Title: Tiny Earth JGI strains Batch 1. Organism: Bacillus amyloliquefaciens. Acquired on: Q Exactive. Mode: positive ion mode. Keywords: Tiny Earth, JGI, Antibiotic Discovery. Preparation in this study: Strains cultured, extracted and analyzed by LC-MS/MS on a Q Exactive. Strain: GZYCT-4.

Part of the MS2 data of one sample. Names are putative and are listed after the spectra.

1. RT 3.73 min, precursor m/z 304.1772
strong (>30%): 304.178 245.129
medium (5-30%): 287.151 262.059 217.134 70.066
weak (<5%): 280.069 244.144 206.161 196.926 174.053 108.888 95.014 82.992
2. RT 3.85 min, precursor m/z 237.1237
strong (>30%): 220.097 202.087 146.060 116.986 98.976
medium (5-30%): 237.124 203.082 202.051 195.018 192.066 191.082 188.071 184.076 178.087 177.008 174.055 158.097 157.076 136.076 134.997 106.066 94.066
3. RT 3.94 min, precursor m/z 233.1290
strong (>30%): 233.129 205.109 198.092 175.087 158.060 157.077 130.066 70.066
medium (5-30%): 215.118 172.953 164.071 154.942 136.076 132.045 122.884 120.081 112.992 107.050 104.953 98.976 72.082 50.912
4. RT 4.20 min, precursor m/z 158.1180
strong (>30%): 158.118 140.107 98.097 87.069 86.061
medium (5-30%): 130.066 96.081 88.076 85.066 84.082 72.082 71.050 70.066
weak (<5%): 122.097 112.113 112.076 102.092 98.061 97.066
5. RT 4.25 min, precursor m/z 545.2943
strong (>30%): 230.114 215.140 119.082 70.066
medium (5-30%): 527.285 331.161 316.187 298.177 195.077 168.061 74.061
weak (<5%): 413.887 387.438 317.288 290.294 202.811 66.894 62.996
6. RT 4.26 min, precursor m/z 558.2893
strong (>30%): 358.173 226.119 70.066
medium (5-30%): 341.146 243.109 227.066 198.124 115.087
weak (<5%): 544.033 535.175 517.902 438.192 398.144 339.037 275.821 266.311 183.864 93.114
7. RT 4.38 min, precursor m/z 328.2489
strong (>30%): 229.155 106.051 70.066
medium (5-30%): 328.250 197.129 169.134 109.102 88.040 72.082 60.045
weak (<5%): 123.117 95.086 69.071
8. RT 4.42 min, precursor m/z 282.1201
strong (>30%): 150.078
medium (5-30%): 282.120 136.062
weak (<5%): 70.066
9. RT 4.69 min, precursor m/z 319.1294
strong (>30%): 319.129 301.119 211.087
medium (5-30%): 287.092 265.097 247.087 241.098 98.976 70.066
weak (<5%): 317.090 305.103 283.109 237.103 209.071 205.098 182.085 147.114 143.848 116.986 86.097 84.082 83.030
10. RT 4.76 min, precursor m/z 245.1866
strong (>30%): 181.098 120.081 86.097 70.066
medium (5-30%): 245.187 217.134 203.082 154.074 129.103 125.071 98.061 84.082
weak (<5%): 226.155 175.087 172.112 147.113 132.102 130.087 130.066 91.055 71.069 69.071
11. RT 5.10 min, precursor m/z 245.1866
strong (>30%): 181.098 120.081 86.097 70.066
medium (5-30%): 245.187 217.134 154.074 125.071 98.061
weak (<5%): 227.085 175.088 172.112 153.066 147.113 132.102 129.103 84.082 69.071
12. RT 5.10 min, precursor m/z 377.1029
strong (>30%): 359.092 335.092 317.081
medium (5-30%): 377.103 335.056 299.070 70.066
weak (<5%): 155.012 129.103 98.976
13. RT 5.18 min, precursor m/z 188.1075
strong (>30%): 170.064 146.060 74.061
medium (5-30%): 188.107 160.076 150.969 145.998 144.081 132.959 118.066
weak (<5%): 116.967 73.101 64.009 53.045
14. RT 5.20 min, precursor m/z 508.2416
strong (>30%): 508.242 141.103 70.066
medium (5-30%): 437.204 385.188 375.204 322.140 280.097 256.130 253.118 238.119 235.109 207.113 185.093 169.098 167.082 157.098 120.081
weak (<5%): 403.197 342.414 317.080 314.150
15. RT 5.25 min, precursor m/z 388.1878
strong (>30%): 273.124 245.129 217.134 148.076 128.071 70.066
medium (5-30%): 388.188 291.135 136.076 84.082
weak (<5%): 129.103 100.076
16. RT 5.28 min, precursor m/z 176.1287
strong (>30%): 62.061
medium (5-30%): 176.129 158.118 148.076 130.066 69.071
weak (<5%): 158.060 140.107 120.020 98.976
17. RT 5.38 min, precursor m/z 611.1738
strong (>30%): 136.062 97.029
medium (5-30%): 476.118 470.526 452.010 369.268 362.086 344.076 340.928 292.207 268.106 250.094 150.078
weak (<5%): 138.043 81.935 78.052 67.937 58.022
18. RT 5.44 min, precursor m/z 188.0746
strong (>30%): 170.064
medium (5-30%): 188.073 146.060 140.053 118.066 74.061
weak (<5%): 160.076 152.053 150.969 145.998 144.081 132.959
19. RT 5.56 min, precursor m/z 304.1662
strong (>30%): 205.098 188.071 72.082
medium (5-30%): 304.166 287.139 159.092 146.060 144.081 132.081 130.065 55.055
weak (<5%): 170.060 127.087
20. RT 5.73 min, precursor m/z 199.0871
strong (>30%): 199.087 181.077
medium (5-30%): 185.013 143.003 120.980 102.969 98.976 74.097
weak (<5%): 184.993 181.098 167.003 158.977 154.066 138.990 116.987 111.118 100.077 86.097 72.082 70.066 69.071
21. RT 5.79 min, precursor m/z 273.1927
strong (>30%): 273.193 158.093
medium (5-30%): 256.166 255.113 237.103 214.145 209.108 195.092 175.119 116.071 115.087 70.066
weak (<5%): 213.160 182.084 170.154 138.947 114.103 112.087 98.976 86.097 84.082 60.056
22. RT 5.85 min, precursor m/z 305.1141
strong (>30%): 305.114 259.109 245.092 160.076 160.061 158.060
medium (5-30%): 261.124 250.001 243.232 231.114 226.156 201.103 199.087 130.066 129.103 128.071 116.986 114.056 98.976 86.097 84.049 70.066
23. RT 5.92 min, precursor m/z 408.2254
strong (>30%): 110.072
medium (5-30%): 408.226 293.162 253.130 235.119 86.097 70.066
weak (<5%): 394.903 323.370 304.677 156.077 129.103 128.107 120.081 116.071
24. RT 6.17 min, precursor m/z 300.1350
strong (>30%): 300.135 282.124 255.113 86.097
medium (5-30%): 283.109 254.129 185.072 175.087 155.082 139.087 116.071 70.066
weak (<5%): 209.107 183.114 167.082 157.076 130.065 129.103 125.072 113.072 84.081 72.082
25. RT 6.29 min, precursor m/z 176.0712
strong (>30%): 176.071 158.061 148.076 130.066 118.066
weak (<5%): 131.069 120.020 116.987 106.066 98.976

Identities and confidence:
1 (304.1772): Ion C15H22N5O2+, likely [M+H]+ of C15H21N5O2; structure open. Estimated probability 0.92.
Ranked candidates for C15H21N5O2 [M+H]+: N=C(N)NCCCC1NC(=O)C(Cc2ccccc2)NC1=O (35%); something else (65%)
Annotated peaks: 304.178 C15H22N5O2+ (precursor); 287.151 C15H19N4O2+; 245.129 C14H17N2O2+; 217.134 C13H17N2O+; 70.066 C4H8N+
2 (237.1237): Composition C12H17N2O3+; not identified further. Estimated probability 0.99.
Annotated peaks: 237.124 C12H17N2O3+ (precursor); 220.097 C12H14NO3+; 203.082 C11H11N2O2+; 202.087 C12H12NO2+; 192.066 C10H10NO3+; 191.082 C10H11N2O2+; 188.071 C11H10NO2+; 184.076 C12H10NO+; 178.087 C10H12NO2+; 174.055 C10H8NO2+; 158.097 C11H12N+; 157.076 C10H9N2+; 146.060 C9H8NO+; 136.076 C8H10NO+; 106.066 C7H8N+; 94.066 C6H8N+
3 (233.1290): Composition C13H17N2O2+; not identified further. Estimated probability 0.99.
Annotated peaks: 233.129 C13H17N2O2+ (precursor); 215.118 C13H15N2O+; 198.092 C13H12NO+; 175.087 C10H11N2O+; 164.071 C9H10NO2+; 158.060 C10H8NO+; 157.077 C10H9N2+; 136.076 C8H10NO+; 132.045 C8H6NO+; 130.066 C9H8N+; 120.081 C8H10N+; 107.050 C7H7O+; 72.082 C4H10N+; 70.066 C4H8N+
4 (158.1180): Ion C8H16NO2+, likely [M+H]+ of C8H15NO2; structure open.
Annotated peaks: 158.118 C8H16NO2+ (precursor); 140.107 C8H14NO+; 122.097 C8H12N+; 98.097 C6H12N+; 96.081 C6H10N+; 88.076 C4H10NO+; 86.061 C4H8NO+; 85.066 C5H9O+; 84.082 C5H10N+; 72.082 C4H10N+; 71.050 C4H7O+; 70.066 C4H8N+
5 (545.2943): Ion C23H41N6O9+, likely [M+H]+ of C23H40N6O9; structure open.
Annotated peaks: 527.285 C23H39N6O8+; 331.161 C13H23N4O6+; 316.187 C14H26N3O5+; 298.177 C14H24N3O4+; 230.114 C9H16N3O4+; 215.140 C10H19N2O3+; 195.077 C9H11N2O3+; 119.082 C4H11N2O2+; 74.061 C3H8NO+; 70.066 C4H8N+
6 (558.2893): Ion C23H40N7O9+, likely [M+H]+ of C23H39N7O9; structure open. Likely class: Polypeptides.
Ranked candidates for C23H39N7O9 [M+H]+: CC(C)CC(NC(=O)C(N)CO)C(=O)N1CCCC1C(=O)NC(CCC(N)=O)C(=O)NC(CC(N)=O)C(=O)O (6%); CCC(C)C(NC(=O)C(N)CO)C(=O)N1CCCC1C(=O)NC(CCC(N)=O)C(=O)NC(CC(N)=O)C(=O)O (in silico) (6%); something else (88%)
Annotated peaks: 398.144 C14H20N7O7+; 358.173 C14H24N5O6+; 341.146 C14H21N4O6+; 227.066 C9H11N2O5+; 226.119 C10H16N3O3+; 198.124 C9H16N3O2+; 115.087 C5H11N2O+; 70.066 C4H8N+
7 (328.2489): Ion C18H34NO4+, likely [M+H]+ of C18H33NO4; structure open. Likely class: Carboxylic acids and derivatives. Estimated probability 0.97.
Annotated peaks: 328.250 C18H34NO4+ (precursor); 109.102 C8H13+; 106.051 C3H8NO3+; 88.040 C3H6NO2+; 72.082 C4H10N+; 70.066 C4H8N+; 60.045 C2H6NO+
8 (282.1201): Composition C11H16N5O4+; not identified further.
Annotated peaks: 282.120 C11H16N5O4+ (precursor); 150.078 C6H8N5+; 136.062 C5H6N5+
9 (319.1294): Ion C16H19N2O5+, likely [M+H]+ of C16H18N2O5; structure open. Estimated probability 0.89.
Ranked candidates for C16H18N2O5 [M+H]+: 1-(1H-benzo[f]benzimidazol-2-yl)pentane-1,2,3,4,5-pentol, OCC(O)C(O)C(O)C(O)c1nc2cc3ccccc3cc2[nH]1 (9%); 1-(9H-pyrido[3,4-b]indol-1-yl)pentane-1,2,3,4,5-pentol, OCC(O)C(O)C(O)C(O)c1nccc2c1[nH]c1ccccc12 (in silico) (5%); OCc1cc2c([nH]c3ccccc32)c(C(O)C(O)C(O)CO)n1 (4%); 1-(1H-perimidin-2-yl)pentane-1,2,3,4,5-pentol, OCC(O)C(O)C(O)C(O)C1=Nc2cccc3cccc(c23)N1 (3%); something else (79%)
Annotated peaks: 319.129 C16H19N2O5+ (precursor); 301.119 C16H17N2O4+; 265.097 C16H13N2O2+; 247.087 C16H11N2O+; 241.098 C14H13N2O2+; 237.103 C15H13N2O+; 211.087 C13H11N2O+; 209.071 C13H9N2O+; 86.097 C5H12N+; 70.066 C4H8N+
10 (245.1866): Ion C12H25N2O3+, likely [M+H]+ of C12H24N2O3; structure open. Likely class: Carboxylic acids and derivatives.
Ranked candidates for C12H24N2O3 [M+H]+: Isoleucylisoleucine, CCC(C)C(N)C(=O)NC(C(=O)O)C(C)CC (8%); H-Leu-Ile-OH, CCC(C)C(NC(=O)C(N)CC(C)C)C(=O)O (6%); Leucylleucine, CC(C)CC(N)C(=O)NC(CC(C)C)C(=O)O (5%); H-Ile-Leu-OH, CCC(C)C(N)C(=O)NC(CC(C)C)C(=O)O (4%); something else (77%)
Annotated peaks: 245.187 C12H25N2O3+ (precursor); 147.113 C6H15N2O2+; 130.087 C6H12NO2+; 129.103 C6H13N2O+; 125.071 C6H9N2O+; 120.081 C8H10N+; 98.061 C5H8NO+; 86.097 C5H12N+; 84.082 C5H10N+; 70.066 C4H8N+
11 (245.1866): Ion C12H25N2O3+, likely [M+H]+ of C12H24N2O3; structure open. Likely class: Carboxylic acids and derivatives.
Ranked candidates for C12H24N2O3 [M+H]+: Leucylleucine, CC(C)CC(N)C(=O)NC(CC(C)C)C(=O)O (30%); H-Leu-Ile-OH, CCC(C)C(NC(=O)C(N)CC(C)C)C(=O)O (5%); Isoleucylisoleucine, CCC(C)C(N)C(=O)NC(C(=O)O)C(C)CC (3%); H-Ile-Leu-OH, CCC(C)C(N)C(=O)NC(CC(C)C)C(=O)O (3%); something else (59%)
Annotated peaks: 245.187 C12H25N2O3+ (precursor); 129.103 C6H13N2O+; 125.071 C6H9N2O+; 120.081 C8H10N+; 98.061 C5H8NO+; 86.097 C5H12N+; 70.066 C4H8N+
12 (377.1029): Composition C22H17O6+; not identified further. Estimated probability 0.91.
Annotated peaks: 377.103 C22H17O6+ (precursor); 359.092 C22H15O5+; 335.092 C20H15O5+; 335.056 C19H11O6+; 317.081 C20H13O4+
13 (188.1075): Composition C12H14NO+; not identified further.
Ranked candidates for C12H13NO [M+H]+: 1-propan-2-ylindole-3-carbaldehyde, CC(C)n1cc(C=O)c2ccccc21 (10%); something else (90%)
Annotated peaks: 188.107 C12H14NO+ (precursor); 160.076 C10H10NO+; 146.060 C9H8NO+; 144.081 C10H10N+; 118.066 C8H8N+; 74.061 C3H8NO+
14 (508.2416): Ion C23H34N5O8+, likely [M+H]+ of C23H33N5O8; structure open. Likely class: Polypeptides. Estimated probability 0.94.
Ranked candidates for C23H33N5O8 [M+H]+: CC(N)C(=O)N1CCCC1C(=O)NC(CO)C(=O)NC(Cc1ccccc1)C(=O)NC(CO)C(=O)O (in silico) (20%); something else (80%)
Annotated peaks: 508.242 C23H34N5O8+ (precursor); 437.204 C20H29N4O7+; 385.188 C20H25N4O4+; 375.204 C19H27N4O4+; 322.140 C15H20N3O5+; 314.150 C17H20N3O3+; 256.130 C11H18N3O4+; 253.118 C12H17N2O4+; 238.119 C11H16N3O3+; 235.109 C12H15N2O3+; 207.113 C11H15N2O2+; 185.093 C8H13N2O3+; 169.098 C8H13N2O2+; 167.082 C8H11N2O2+; 157.098 C7H13N2O2+; 141.103 C7H13N2O+; 120.081 C8H10N+; 70.066 C4H8N+
15 (388.1878): Tentative composition C20H26N3O5+. Likely class: Carboxylic acids and derivatives.
Annotated peaks: 388.188 C20H26N3O5+ (precursor); 291.135 C15H19N2O4+; 273.124 C15H17N2O3+; 245.129 C14H17N2O2+; 217.134 C13H17N2O+; 148.076 C9H10NO+; 136.076 C8H10NO+; 128.071 C6H10NO2+; 84.082 C5H10N+; 70.066 C4H8N+
16 (176.1287): Ion C8H18NO3+, likely [M+H]+ of C8H17NO3; structure open. Likely class: Organonitrogen compounds. Estimated probability 0.97.
Annotated peaks: 176.129 C8H18NO3+ (precursor); 158.118 C8H16NO2+; 69.071 C5H9+; 62.061 C2H8NO+
17 (611.1738): Ion C21H28N10O10P+, likely [M+H]+ of C21H27N10O10P; structure open. Likely class: Purine nucleotides. Estimated probability 0.94.
Annotated peaks: 362.086 C13H12N7O6+; 150.078 C6H8N5+; 136.062 C5H6N5+; 97.029 C5H5O2+
18 (188.0746): Ion C8H14NO2S+, likely [M+H]+ of C8H13NO2S; structure open. Likely class: Azoles.
Annotated peaks: 188.073 C8H14NO2S+ (precursor); 170.064 C8H12NOS+; 140.053 C7H10NS+; 118.066 C8H8N+; 74.061 C3H8NO+
19 (304.1662): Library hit: Val-trp; C16H21N3O3; [M+H]+; CC(C)C(N)C(=O)NC(Cc1c[nH]c2ccccc12)C(=O)O. (Organic acids and derivatives > Carboxylic acids and derivatives).
Annotated peaks: 304.166 C16H22N3O3+ (precursor); 287.139 C16H19N2O3+; 205.098 C11H13N2O2+; 188.071 C11H10NO2+; 170.060 C11H8NO+; 159.092 C10H11N2+ tryptophan immonium; 146.060 C9H8NO+; 144.081 C10H10N+; 132.081 C9H10N+; 130.065 C9H8N+ indolylmethyl (quinolinium); 127.087 C6H11N2O+; 72.082 C4H10N+ valine immonium; 55.055 C4H7+
20 (199.0871): Ion C12H11N2O+, likely [M+H]+ of C12H10N2O; structure open. Estimated probability 0.97.
Annotated peaks: 199.087 C12H11N2O+ (precursor); 181.077 C12H9N2+
21 (273.1927): Ion C12H25N4O3+, likely [M+H]+ of C12H24N4O3; structure open. Likely class: Carboxylic acids and derivatives. Estimated probability 0.97.
Annotated peaks: 273.193 C12H25N4O3+ (precursor); 256.166 C12H22N3O3+; 214.145 C11H20NO3+; 213.160 C11H21N2O2+; 175.119 C6H15N4O2+; 170.154 C10H20NO+; 158.093 C6H12N3O2+; 116.071 C5H10NO2+; 115.087 C5H11N2O+; 114.103 C5H12N3+; 112.087 C5H10N3+; 86.097 C5H12N+; 84.082 C5H10N+; 70.066 C4H8N+
22 (305.1141): Ion C15H17N2O5+, likely [M+H]+ of C15H16N2O5; structure open. Estimated probability 0.90.
Annotated peaks: 305.114 C15H17N2O5+ (precursor); 261.124 C14H17N2O3+; 259.109 C14H15N2O3+; 245.092 C13H13N2O3+; 231.114 C13H15N2O2+; 201.103 C12H13N2O+; 199.087 C12H11N2O+; 160.076 C10H10NO+; 160.061 C6H10NO4+; 158.060 C10H8NO+; 130.066 C9H8N+; 128.071 C6H10NO2+; 114.056 C5H8NO2+; 86.097 C5H12N+; 70.066 C4H8N+
23 (408.2254): Ion C19H30N5O5+, likely [M+H]+ of C19H29N5O5; structure open.
Ranked candidates for C19H29N5O5 [M+H]+: CCC(C)C(NC(C)=O)C(=O)NC(Cc1cnc[nH]1)C(=O)N1CCCC1C(=O)O (in silico) (9%); CC(=O)NC(CC(C)C)C(=O)NC(Cc1cnc[nH]1)C(=O)N1CCCC1C(=O)O (in silico) (6%); something else (85%)
Annotated peaks: 408.226 C19H30N5O5+ (precursor); 293.162 C14H21N4O3+; 253.130 C11H17N4O3+; 235.119 C11H15N4O2+; 110.072 C5H8N3+; 86.097 C5H12N+; 70.066 C4H8N+
24 (300.1350): Composition C16H18N3O3+; not identified further.
Ranked candidates for C16H17N3O3 [M+H]+: O=C1C2CC3(O)c4ccccc4NC3N2C(=O)C2CCCN12 (19%); something else (81%)
Annotated peaks: 300.135 C16H18N3O3+ (precursor); 283.109 C16H15N2O3+; 282.124 C16H16N3O2+; 255.113 C15H15N2O2+; 254.129 C15H16N3O+; 185.072 C11H9N2O+; 175.087 C10H11N2O+; 167.082 C8H11N2O2+; 157.076 C10H9N2+; 155.082 C7H11N2O2+; 139.087 C7H11N2O+; 125.072 C6H9N2O+; 116.071 C5H10NO2+; 86.097 C5H12N+; 70.066 C4H8N+
25 (176.0712): Ion C10H10NO2+, likely [M+H]+ of C10H9NO2; structure open.
Annotated peaks: 176.071 C10H10NO2+ (precursor); 158.061 C10H8NO+; 148.076 C9H10NO+; 130.066 C9H8N+; 118.066 C8H8N+
